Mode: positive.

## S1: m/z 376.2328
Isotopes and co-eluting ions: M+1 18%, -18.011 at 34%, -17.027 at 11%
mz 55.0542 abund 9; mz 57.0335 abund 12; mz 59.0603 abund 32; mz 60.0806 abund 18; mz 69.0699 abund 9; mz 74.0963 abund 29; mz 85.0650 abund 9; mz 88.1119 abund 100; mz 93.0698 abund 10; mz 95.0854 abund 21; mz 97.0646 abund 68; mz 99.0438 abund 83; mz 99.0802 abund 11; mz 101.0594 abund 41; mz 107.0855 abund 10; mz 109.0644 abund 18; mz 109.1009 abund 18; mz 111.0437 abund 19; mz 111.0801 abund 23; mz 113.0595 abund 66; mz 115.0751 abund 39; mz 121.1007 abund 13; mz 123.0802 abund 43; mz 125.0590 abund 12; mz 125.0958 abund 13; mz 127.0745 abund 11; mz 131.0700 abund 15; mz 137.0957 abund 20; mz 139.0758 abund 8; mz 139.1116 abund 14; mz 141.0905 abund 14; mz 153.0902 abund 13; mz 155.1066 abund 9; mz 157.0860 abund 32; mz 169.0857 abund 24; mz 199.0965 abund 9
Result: Ion formula probably C18H34NO7+. Estimated probability 0.65. Observed at 1727 s. Collision energy 30.
Peaks: 199.0965 C10H15O4+ | 169.0857 C9H13O3+ | 157.0860 C8H13O3+ | 155.1066 C9H15O2+ | 153.0902 C9H13O2+ | 141.0905 C8H13O2+ | 139.1116 C9H15O+ | 139.0758 C8H11O2+ | 137.0957 C9H13O+ | 131.0700 C6H11O3+ | 127.0745 C7H11O2+ | 125.0958 C8H13O+ | 125.0590 C7H9O2+ | 123.0802 C8H11O+ | 121.1007 C9H13+ | 115.0751 C6H11O2+ | 113.0595 C6H9O2+ | 111.0801 C7H11O+ | 111.0437 C6H7O2+ | 109.1009 C8H13+ | 109.0644 C7H9O+ | 107.0855 C8H11+ | 101.0594 C5H9O2+ | 99.0802 C6H11O+ | 99.0438 C5H7O2+ | 97.0646 C6H9O+ | 95.0854 C7H11+ | 93.0698 C7H9+ | 85.0650 C5H9O+ | 69.0699 C5H9+ | 57.0335 C3H5O+ | 55.0542 C4H7+

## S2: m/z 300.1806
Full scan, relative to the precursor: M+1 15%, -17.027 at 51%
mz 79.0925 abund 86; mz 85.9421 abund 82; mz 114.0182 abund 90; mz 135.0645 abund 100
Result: Ion formula C15H26NO5+; adduct and structure open. Estimated probability 0.95. Observed at 1679 s. Collision energy 30.
Peaks: 135.0645 C5H11O4+ | 114.0182 C4H4NO3+

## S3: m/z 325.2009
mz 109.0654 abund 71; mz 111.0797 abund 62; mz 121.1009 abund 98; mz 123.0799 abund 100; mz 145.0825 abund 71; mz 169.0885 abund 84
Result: Ion formula C18H29O5+; adduct and structure open. Estimated probability 0.97. Observed at 1698 s. Collision energy 30.
Peaks: 123.0799 C8H11O+ | 121.1009 C9H13+ | 111.0797 C7H11O+ | 109.0654 C7H9O+

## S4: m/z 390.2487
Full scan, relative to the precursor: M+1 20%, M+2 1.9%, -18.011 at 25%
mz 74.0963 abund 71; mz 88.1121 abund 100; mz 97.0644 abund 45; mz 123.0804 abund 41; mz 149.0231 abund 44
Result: Ion formula probably C19H36NO7+. Estimated probability 0.79. Observed at 1791 s. Collision energy 30.
Peaks: 149.0231 C8H5O3+ | 123.0804 C8H11O+ | 97.0644 C6H9O+ | 88.1121 C5H14N+ | 74.0963 C4H12N+

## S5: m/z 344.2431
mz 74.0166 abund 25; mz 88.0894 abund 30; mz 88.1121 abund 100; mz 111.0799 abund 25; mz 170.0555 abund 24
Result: Ion formula C18H34NO5+; adduct and structure open. Estimated probability 0.93. Observed at 1762 s. Collision energy 30.
Peaks: 111.0799 C7H11O+ | 88.1121 C5H14N+

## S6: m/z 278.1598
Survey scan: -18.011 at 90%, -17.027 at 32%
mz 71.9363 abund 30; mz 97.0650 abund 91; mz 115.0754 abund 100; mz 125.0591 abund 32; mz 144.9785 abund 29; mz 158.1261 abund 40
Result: Ion formula C12H24NO6+; adduct and structure open. Estimated probability 0.96. Observed at 1756 s. Collision energy 30.
Peaks: 125.0591 C7H9O2+ | 115.0754 C6H11O2+ | 97.0650 C6H9O+

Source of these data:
Sample origin: Caenorhabditis elegans
MS platform: Thermo Orbitrap ID-X Tribrid
Genotype: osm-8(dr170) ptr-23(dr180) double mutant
Time: day 1 adult
Method: positive mode lipidomics, C18
Medium: NGM plates with OP50, 51 mM NaCl
Material: whole worms (day 1 adults)
This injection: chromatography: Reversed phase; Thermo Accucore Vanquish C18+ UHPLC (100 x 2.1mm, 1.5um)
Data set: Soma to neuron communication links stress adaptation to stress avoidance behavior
